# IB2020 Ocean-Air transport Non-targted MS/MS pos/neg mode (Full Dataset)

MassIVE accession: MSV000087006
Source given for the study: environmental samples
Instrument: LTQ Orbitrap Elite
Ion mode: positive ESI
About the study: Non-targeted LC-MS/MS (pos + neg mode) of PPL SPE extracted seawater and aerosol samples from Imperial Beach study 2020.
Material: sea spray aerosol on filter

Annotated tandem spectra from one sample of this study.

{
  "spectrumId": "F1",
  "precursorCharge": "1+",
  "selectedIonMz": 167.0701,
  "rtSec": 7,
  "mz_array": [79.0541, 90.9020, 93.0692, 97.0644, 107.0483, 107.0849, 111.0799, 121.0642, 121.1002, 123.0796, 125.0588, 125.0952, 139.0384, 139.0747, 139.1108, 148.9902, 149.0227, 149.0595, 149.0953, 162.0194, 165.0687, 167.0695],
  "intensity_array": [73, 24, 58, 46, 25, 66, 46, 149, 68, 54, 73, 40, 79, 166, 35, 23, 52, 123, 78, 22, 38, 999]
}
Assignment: Assigned ions: 139.0747 C8H11O2+, 121.0642 C8H9O+. Ion formula C9H11O3+; adduct and structure open. (p = 1.00)

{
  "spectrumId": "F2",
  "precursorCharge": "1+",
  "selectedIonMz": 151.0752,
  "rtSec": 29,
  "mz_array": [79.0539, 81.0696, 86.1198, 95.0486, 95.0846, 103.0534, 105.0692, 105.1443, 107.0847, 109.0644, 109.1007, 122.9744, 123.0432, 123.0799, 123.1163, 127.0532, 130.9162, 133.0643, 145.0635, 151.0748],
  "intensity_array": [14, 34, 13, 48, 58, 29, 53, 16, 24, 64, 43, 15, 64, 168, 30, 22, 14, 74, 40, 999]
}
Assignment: Main product ions: 133.0643 C9H9O+, 123.0799 C8H11O+. Ion formula C9H11O2+; adduct and structure open. Possibly formed in the source. (p = 1.00)

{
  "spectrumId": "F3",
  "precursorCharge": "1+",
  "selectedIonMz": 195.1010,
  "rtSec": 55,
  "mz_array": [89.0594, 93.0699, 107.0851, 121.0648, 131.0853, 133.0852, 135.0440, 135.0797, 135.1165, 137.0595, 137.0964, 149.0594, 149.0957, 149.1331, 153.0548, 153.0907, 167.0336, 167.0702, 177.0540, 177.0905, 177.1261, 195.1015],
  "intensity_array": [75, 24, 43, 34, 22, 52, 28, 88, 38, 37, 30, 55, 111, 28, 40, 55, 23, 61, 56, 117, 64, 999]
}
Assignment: Fragments: 177.0905 C11H13O2+, 167.0702 C9H11O3+, 153.0907 C9H13O2+, 149.0957 C10H13O+, 149.0594 C9H9O2+, 135.0797 C9H11O+. Ion C11H15O3+, likely [M+H]+ of C11H14O3; structure open. (p = 0.94)

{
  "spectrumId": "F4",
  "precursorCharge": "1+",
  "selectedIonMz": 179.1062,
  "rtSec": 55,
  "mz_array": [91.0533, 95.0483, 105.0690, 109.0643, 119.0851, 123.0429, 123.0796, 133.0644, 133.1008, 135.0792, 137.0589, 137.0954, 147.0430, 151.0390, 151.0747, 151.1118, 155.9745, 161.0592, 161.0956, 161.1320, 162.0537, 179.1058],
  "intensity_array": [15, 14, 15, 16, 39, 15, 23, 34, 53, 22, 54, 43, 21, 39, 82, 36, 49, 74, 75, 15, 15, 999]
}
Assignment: Main product ions: 161.0956 C11H13O+, 151.0747 C9H11O2+, 137.0954 C9H13O+, 137.0589 C8H9O2+, 133.1008 C10H13+, 119.0851 C9H11+. Ion formula C11H15O2+; adduct and structure open. (p = 1.00)

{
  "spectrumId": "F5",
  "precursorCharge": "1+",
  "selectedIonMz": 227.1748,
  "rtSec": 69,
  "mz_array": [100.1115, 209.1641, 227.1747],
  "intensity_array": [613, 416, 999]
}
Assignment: Fragment formulas: 209.1641 C12H21N2O+, 100.1115 C6H14N+. Ion formula C12H23N2O2+; adduct and structure open. (p = 1.00)

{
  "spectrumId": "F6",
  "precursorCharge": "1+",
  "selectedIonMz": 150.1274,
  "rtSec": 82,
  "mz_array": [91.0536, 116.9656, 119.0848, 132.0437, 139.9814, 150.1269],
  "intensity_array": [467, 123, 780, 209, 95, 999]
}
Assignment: Assigned ions: 119.0848 C9H11+, 91.0536 C7H7+. Ion formula C10H16N+; adduct and structure open. (p = 1.00)

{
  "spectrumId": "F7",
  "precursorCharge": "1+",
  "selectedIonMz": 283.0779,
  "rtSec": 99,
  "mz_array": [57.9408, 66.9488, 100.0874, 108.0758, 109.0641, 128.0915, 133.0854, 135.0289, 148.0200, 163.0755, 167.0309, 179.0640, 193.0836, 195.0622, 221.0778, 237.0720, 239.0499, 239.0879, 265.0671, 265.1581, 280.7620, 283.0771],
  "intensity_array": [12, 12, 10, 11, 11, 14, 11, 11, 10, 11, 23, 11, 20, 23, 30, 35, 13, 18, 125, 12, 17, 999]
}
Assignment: Assigned ions: 265.0671 C11H14NaO6+, 237.0720 C10H14NaO5+, 221.0778 C10H14NaO4+, 167.0309 C6H8NaO4+. Ion formula C11H16NaO7+; adduct and structure open. (p = 0.92)

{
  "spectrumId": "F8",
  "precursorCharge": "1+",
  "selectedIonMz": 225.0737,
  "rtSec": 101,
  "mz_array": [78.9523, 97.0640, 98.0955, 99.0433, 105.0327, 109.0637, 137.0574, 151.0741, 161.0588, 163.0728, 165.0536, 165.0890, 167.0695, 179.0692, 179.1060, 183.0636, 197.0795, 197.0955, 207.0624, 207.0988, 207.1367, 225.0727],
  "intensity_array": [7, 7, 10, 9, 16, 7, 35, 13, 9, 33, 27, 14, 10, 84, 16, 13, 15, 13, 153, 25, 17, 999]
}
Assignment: Peaks explained: 207.0624 C9H12NaO4+, 183.0636 C9H11O4+, 165.0536 C9H9O3+, 163.0728 C8H12NaO2+, 137.0574 C6H10NaO2+, 105.0327 C7H5O+. Ion C9H14NaO5+, likely [M+Na]+ of C9H14O5; structure open. (p = 0.97)

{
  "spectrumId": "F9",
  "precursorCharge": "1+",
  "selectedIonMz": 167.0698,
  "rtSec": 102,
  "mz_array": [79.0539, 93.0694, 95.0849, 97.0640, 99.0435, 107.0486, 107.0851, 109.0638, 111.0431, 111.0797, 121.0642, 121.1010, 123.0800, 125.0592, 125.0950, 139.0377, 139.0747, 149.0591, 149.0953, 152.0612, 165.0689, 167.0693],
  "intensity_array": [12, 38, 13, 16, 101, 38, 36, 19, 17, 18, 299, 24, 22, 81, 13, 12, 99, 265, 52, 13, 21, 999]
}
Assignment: Fragments: 149.0591 C9H9O2+, 139.0747 C8H11O2+, 125.0592 C7H9O2+, 121.0642 C8H9O+, 99.0435 C5H7O2+, 93.0694 C7H9+. Ion formula C9H11O3+; adduct and structure open. (p = 1.00)

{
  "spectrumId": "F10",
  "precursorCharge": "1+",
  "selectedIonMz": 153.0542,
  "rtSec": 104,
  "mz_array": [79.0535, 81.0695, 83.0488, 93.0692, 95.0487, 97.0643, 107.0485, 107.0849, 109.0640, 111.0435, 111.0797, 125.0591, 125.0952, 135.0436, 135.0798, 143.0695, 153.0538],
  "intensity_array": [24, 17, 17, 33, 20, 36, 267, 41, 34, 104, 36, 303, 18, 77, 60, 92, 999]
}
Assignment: Assigned ions: 135.0436 C8H7O2+, 125.0591 C7H9O2+, 111.0435 C6H7O2+, 107.0485 C7H7O+. Ion formula C8H9O3+; adduct and structure open. (p = 1.00)

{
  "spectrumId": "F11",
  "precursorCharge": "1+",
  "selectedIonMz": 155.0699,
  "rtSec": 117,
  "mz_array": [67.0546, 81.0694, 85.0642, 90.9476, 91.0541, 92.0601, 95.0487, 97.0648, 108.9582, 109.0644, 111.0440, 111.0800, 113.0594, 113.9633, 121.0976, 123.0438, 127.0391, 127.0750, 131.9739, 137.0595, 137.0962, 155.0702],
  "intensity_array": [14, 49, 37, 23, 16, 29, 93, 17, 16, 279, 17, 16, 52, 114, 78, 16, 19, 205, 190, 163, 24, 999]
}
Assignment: Assigned ions: 137.0595 C8H9O2+, 127.0750 C7H11O2+, 113.0594 C6H9O2+, 109.0644 C7H9O+, 95.0487 C6H7O+, 81.0694 C6H9+. Ion formula C8H11O3+; adduct and structure open. (p = 0.99)

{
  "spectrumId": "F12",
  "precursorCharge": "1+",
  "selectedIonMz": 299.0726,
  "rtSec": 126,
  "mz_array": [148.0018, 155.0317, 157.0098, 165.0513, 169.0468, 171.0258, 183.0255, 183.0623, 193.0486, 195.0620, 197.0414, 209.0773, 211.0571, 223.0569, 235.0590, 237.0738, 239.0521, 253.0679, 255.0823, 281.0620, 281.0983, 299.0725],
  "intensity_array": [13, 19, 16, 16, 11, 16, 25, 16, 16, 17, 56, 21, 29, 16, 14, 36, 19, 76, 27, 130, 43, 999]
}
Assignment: Peaks explained: 281.0620 C11H14NaO7+, 253.0679 C10H14NaO6+. Ion C11H16NaO8+, likely [M+Na]+ of C11H16O8; structure open. (p = 0.96)

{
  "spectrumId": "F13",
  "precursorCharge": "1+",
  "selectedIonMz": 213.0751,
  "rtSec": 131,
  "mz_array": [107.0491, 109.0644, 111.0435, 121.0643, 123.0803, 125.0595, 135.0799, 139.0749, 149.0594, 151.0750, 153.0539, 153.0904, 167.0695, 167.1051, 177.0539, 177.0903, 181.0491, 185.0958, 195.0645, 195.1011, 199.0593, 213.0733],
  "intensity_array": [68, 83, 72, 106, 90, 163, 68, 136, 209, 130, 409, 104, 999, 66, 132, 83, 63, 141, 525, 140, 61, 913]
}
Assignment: Fragment formulas: 195.0645 C10H11O4+, 167.0695 C9H11O3+. Ion formula C10H13O5+; adduct and structure open. (p = 1.00)

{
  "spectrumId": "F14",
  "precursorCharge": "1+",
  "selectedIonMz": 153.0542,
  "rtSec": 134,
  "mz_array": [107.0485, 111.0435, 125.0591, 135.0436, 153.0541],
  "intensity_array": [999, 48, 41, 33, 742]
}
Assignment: Assigned ions: 125.0591 C7H9O2+, 111.0435 C6H7O2+, 107.0485 C7H7O+. Ion formula C8H9O3+; adduct and structure open. Possibly formed in the source. (p = 1.00)

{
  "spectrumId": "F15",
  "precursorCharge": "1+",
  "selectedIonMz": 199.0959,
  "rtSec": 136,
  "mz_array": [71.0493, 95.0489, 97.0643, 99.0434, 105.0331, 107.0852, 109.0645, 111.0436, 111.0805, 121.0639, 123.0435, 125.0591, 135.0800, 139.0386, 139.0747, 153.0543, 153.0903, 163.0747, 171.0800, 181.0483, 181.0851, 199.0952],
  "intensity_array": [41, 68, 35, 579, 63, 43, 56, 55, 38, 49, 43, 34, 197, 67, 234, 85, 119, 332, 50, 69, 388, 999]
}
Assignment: Main product ions: 181.0851 C10H13O3+, 99.0434 C5H7O2+. Ion C10H15O4+, likely [M+H]+ of C10H14O4; structure open. (p = 0.85).
Possible structures for C10H14O4 [M+H]+ (probability): 0.20 1-(2-methyl-5-oxooxolan-2-yl)pentane-1,4-dione, CC(=O)CCC(=O)C1(C)CCC(=O)O1; 0.80 other

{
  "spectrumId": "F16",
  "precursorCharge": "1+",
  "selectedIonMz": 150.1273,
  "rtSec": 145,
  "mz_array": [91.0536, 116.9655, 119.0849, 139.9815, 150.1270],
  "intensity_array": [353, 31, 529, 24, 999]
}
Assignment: Main product ions: 119.0849 C9H11+, 91.0536 C7H7+. Ion formula C10H16N+; adduct and structure open. (p = 1.00)

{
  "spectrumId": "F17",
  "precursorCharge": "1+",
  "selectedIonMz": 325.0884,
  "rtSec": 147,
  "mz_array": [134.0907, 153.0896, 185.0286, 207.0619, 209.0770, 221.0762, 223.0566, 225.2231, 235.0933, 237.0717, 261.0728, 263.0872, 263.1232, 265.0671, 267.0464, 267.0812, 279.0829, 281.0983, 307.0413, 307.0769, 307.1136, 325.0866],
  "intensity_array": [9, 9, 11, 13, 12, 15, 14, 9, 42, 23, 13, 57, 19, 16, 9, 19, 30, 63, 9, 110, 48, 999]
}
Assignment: Assigned ions: 307.0769 C13H16NaO7+, 281.0983 C12H18NaO6+, 279.0829 C12H16NaO6+, 263.0872 C12H16NaO5+, 237.0717 C10H14NaO5+, 235.0933 C11H16NaO4+. Ion C13H18NaO8+, likely [M+Na]+ of C13H18O8; structure open. (p = 0.90)

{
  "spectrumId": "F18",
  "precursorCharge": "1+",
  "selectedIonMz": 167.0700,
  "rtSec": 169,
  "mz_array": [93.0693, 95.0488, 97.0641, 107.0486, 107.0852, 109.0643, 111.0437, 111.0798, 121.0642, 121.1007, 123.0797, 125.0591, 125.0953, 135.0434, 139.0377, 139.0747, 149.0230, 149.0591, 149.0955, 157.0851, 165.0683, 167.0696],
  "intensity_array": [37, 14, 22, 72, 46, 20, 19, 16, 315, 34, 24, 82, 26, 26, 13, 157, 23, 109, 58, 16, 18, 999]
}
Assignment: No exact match. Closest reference: 3,4-dihydroxyphenylglycol, OCC(O)c1ccc(O)c(O)c1 ([M+H-H2O]+ 153.0546), shifted by +14.0157 (+CH2). Ion formula C9H11O3+. Probably one more CH2 (methylated form or homolog); the site is not known. The formula is firmer than the structure.

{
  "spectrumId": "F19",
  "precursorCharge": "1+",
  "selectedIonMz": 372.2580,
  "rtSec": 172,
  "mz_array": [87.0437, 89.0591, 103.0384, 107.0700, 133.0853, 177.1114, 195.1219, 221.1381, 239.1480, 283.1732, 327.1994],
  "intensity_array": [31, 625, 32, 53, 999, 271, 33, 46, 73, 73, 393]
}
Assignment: Assigned ions: 327.1994 C14H31O8+, 133.0853 C6H13O3+, 89.0591 C4H9O2+. Ion C16H38NO8+, likely [M+NH4]+ of C16H34O8; structure open. Class: Organooxygen compounds. (p = 0.94).
Possible structures for C16H34O8 [M+NH4]+ (probability): 0.20 CCOCCOCCOCCOCCOCCOCCOCCO; 0.80 other

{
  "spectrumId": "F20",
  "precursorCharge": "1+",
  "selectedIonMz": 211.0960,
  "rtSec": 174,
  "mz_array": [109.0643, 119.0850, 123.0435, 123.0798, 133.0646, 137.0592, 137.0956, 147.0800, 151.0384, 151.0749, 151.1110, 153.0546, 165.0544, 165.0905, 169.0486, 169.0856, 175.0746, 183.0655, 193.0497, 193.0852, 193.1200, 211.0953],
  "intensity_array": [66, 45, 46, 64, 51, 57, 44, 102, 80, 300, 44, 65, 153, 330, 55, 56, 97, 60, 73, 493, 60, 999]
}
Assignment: Peaks explained: 193.0852 C11H13O3+, 165.0905 C10H13O2+, 151.0749 C9H11O2+. Ion C11H15O4+, likely [M+H]+ of C11H14O4; structure open. (p = 0.87)

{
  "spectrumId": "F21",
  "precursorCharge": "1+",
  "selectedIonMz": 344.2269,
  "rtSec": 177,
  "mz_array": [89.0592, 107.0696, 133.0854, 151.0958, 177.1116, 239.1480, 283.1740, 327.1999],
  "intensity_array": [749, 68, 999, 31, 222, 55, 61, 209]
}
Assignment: Fragment formulas: 133.0854 C6H13O3+, 89.0592 C4H9O2+. Best structure, with high confidence: heptaethylene glycol, OCCOCCOCCOCCOCCOCCOCCO (C14H30O8, [M+NH4]+). Class: Organooxygen compounds. (p = 0.96).
Possible structures for C14H30O8 [M+NH4]+ (probability): 0.96 heptaethylene glycol, OCCOCCOCCOCCOCCOCCOCCO; 0.04 other

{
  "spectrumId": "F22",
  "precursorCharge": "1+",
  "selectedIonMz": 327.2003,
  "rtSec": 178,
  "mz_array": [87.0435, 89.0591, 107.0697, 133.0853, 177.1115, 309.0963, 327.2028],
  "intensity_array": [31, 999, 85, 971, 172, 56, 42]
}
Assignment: Fragment formulas: 177.1115 C8H17O4+, 133.0853 C6H13O3+, 107.0697 C4H11O3+, 89.0591 C4H9O2+. Ion formula C14H31O8+; adduct and structure open. (p = 1.00) Possibly an in-source product of F21.

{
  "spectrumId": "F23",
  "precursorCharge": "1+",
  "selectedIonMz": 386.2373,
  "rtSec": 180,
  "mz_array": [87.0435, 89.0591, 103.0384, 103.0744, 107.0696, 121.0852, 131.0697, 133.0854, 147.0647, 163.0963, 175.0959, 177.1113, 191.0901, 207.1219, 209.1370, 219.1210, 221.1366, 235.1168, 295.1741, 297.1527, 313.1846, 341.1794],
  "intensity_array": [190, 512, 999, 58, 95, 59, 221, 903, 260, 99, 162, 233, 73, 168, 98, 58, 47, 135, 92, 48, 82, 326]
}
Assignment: Ion C16H36NO9+, likely [M+NH4]+ of C16H32O9; structure open. (p = 0.96).
Possible structures for C16H32O9 [M+NH4]+ (probability): 0.14 CCOC(=O)COCCOCCOCCOCCOCCOCCO; 0.86 other

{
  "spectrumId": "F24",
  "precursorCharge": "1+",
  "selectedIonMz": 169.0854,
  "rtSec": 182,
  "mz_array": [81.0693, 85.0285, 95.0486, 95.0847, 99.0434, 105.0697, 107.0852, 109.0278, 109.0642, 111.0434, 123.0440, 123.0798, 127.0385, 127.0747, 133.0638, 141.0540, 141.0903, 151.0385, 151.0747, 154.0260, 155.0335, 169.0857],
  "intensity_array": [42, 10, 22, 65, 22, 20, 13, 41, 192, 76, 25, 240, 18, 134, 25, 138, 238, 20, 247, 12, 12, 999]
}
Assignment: Fragment formulas: 151.0747 C9H11O2+, 141.0903 C8H13O2+, 123.0798 C8H11O+, 109.0642 C7H9O+. Ion C9H13O3+, likely [M+H]+ of C9H12O3; structure open. (p = 0.83).
Possible structures for C9H12O3 [M+H]+ (probability): 0.13 3-methyl-2-(3-oxobutyl)-2H-furan-5-one, CC(=O)CCC1OC(=O)C=C1C; 0.04 3,5-dimethyl-5-(2-oxopropyl)furan-2-one, CC(=O)CC1(C)C=C(C)C(=O)O1; 0.03 8-oxaspiro[4.5]decane-7,9-dione, O=C1CC2(CCCC2)CC(=O)O1; 0.80 other

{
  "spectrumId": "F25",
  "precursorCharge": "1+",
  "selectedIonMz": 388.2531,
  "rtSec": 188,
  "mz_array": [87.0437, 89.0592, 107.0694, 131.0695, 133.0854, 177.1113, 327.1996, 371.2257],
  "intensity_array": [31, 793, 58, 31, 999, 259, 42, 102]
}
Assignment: Assigned ions: 177.1113 C8H17O4+, 133.0854 C6H13O3+, 89.0592 C4H9O2+. Best structure, with high confidence: Octaethylene glycol, OCCOCCOCCOCCOCCOCCOCCOCCO (C16H34O9, [M+NH4]+). Class: Organooxygen compounds. (p = 0.90).
Possible structures for C16H34O9 [M+NH4]+ (probability): 0.90 Octaethylene glycol, OCCOCCOCCOCCOCCOCCOCCOCCO; 0.10 other
